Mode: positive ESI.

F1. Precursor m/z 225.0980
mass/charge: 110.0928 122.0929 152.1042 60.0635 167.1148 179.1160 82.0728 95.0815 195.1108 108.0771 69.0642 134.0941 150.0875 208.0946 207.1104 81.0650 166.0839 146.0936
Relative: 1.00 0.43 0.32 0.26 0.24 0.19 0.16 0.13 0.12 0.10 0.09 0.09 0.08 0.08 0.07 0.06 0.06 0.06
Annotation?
No confident match or formula.

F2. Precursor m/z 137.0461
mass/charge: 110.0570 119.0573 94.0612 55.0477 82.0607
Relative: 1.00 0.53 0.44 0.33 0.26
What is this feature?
Unassigned.

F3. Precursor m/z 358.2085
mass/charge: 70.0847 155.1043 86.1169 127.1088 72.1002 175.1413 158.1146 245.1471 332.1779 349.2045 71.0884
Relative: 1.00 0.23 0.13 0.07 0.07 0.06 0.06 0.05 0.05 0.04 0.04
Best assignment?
Unassigned.

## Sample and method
Organism: Homo sapiens
Instrument: 6545 Q-TOF LC/MS
Project: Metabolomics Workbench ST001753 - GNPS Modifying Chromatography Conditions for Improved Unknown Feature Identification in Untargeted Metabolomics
